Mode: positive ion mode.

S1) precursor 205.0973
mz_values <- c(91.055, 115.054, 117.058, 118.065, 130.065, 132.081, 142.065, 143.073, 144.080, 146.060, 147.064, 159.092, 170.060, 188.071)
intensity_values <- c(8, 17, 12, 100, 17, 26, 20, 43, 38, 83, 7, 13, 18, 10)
ann <- c("C7H7+ (C4H6N2O2 lost)", "C9H7+ (C2H6N2O2 lost)", "C8H7N+•", "C8H8N+ (C3H5NO2 lost)", "C9H8N+ indolylmethyl (quinolinium)", "C9H10N+ (C2H3NO2 lost)", "C10H8N+ (CH5NO2 lost)", "C10H9N+•", "C10H10N+ (CH3NO2 lost)", "C9H8NO+ (C2H5NO lost)", NA, "C10H11N2+ tryptophan immonium", "C11H8NO+ (H2O + NH3 lost)", "C11H10NO2+ (NH3 lost)")
Interpretation: [M+H]+ of Tryptophan (C11H12N2O2); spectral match. NC(Cc1c[nH]c2ccccc12)C(=O)O A positional isomer or stereoisomer could give the same spectrum. Eluted at 0.9 min.

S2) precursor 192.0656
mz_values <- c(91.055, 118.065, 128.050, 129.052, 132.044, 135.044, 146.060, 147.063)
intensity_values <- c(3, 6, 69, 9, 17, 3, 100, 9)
ann <- c("C7H7+ (C3H3NO3 lost)", "C8H8N+ (C2H2O3 lost)", "C9H6N+ (CH2O2 + H2O lost)", NA, "C8H6NO+ (C2H4O2 lost)", NA, "C9H8NO+ (CH2O2 lost)", NA)
Interpretation: Neutral formula C10H9NO3 ([M+H]+); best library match (2-oxo-2,3-dihydro-1H-indol-3-yl)acetic acid, SMILES O=C(O)CC1C(O)=Nc2ccccc21. The spectrum does not separate it from 2-oxo-1,2,3,4-tetrahydroquinoline-4-carboxylic acid (O=C1CC(C(=O)O)c2ccccc2N1). Belongs to Indoles and derivatives. Eluted at 2.9 min.

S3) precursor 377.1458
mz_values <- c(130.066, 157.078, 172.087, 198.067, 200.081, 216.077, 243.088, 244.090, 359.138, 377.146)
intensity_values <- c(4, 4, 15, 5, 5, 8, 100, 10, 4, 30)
ann <- c(NA, NA, "C10H10N3+", "C11H8N3O+ (C6H13NO5 lost)", NA, NA, NA, NA, NA, "C17H21N4O6+ (precursor)")
Interpretation: Formula C17H20N4O6, ion [M+H]+. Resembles Riboflavin (Cc1cc2nc3c(=O)[nH]c(=O)nc-3n(CC(O)C(O)C(O)CO)c2cc1C) but not peak for peak; possibly an isomer. Belongs to Organoheterocyclic compounds > Pteridines and derivatives. Eluted at 3.3 min.

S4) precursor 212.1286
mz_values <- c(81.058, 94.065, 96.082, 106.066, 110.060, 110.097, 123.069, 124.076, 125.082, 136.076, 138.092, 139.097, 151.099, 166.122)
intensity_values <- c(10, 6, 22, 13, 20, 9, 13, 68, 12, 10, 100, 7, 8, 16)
ann <- c(NA, "C6H8N+ (C5H10O3 lost)", "C6H10N+ (C5H8O3 lost)", "C7H8N+ (C4H10O3 lost)", "C6H8NO+ (C5H10O2 lost)", "C7H12N+ (C4H6O3 lost)", NA, "C7H10NO+ (C4H8O2 lost)", NA, "C8H10NO+ (C3H8O2 lost)", "C8H12NO+ (C3H6O2 lost)", NA, NA, "C10H16NO+ (CH2O2 lost)")
Interpretation: Likely formula C11H17NO3 ([M+H]+, ion C11H18NO3+). Confidence 0.87. Eluted at 3.4 min.

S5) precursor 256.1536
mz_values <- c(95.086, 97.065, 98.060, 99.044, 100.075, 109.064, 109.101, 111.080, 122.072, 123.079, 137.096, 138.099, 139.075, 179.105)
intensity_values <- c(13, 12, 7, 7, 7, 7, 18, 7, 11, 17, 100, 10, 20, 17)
ann <- c("C7H11+ (C6H11NO4 lost)", "C6H9O+ (C7H13NO3 lost)", "C5H8NO+ (C8H14O3 lost)", "C5H7O2+ (C8H15NO2 lost)", "C5H10NO+ (C8H12O3 lost)", "C7H9O+ (C6H13NO3 lost)", "C8H13+ (C5H9NO4 lost)", "C7H11O+ (C6H11NO3 lost)", "C8H10O+•", NA, "C9H13O+ (C4H9NO3 lost)", NA, "C8H11O2+ (C5H11NO2 lost)", NA)
Interpretation: The ion is C13H22NO4+. Confidence 0.97. Eluted at 10.9 min.

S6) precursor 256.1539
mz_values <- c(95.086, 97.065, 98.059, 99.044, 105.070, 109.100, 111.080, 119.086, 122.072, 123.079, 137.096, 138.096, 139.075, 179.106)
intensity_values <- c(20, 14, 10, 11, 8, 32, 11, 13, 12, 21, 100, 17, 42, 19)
ann <- c("C7H11+ (C6H11NO4 lost)", "C6H9O+ (C7H13NO3 lost)", NA, "C5H7O2+ (C8H15NO2 lost)", "C8H9+ (C5H13NO4 lost)", "C8H13+ (C5H9NO4 lost)", "C7H11O+ (C6H11NO3 lost)", "C9H11+ (C4H11NO4 lost)", "C8H10O+•", NA, "C9H13O+ (C4H9NO3 lost)", NA, "C8H11O2+ (C5H11NO2 lost)", "C11H15O2+ (C2H7NO2 lost)")
Interpretation: The ion is C13H22NO4+. Confidence 0.97. Eluted at 11.4 min.

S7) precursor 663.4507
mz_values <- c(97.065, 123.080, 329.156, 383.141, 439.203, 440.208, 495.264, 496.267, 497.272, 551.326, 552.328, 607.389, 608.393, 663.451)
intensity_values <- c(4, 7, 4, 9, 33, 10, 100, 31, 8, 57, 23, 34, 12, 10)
ann <- c(NA, NA, NA, "C22H24O4P+", "C26H32O4P+", NA, "C30H40O4P+ (C12H24 lost)", NA, NA, "C34H48O4P+ (C8H16 lost)", NA, "C38H56O4P+ (C4H8 lost)", NA, "C42H64O4P+ (precursor)")
Interpretation: Level 2: Tris(2,4-di-tert-butylphenyl)phosphate | C42H63O4P | [M+H]+ | CC(C)(C)c1ccc(OP(=O)(Oc2ccc(C(C)(C)C)cc2C(C)(C)C)Oc2ccc(C(C)(C)C)cc2C(C)(C)C)c(C(C)(C)C)c1. Eluted at 11.5 min.

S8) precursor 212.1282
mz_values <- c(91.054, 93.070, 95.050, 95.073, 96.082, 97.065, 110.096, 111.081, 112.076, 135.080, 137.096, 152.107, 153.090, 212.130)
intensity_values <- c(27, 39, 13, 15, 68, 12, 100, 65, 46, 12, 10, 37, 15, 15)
ann <- c("C7H7+ (C4H11NO3 lost)", "C7H9+ (C4H9NO3 lost)", "C6H7O+ (C5H11NO2 lost)", NA, "C6H10N+ (C5H8O3 lost)", "C6H9O+ (C5H9NO2 lost)", "C7H12N+ (C4H6O3 lost)", "C7H11O+ (C4H7NO2 lost)", "C6H10NO+ (C5H8O2 lost)", "C9H11O+ (C2H7NO2 lost)", "C9H13O+ (C2H5NO2 lost)", "C9H14NO+ (C2H4O2 lost)", NA, "C11H18NO3+ (precursor)")
Interpretation: The ion is C11H18NO3+. Confidence 0.99. Eluted at 13.1 min.

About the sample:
Source: Homo sapiens
Instrument: maXis
Sample: extract: 90% ethanol, resuspended in 50% methanol; method: C18 RP-UHPLC, positive ESI, Bruker maXis Impact HD; material: feces (swab extract)
Title: feeding study
MassIVE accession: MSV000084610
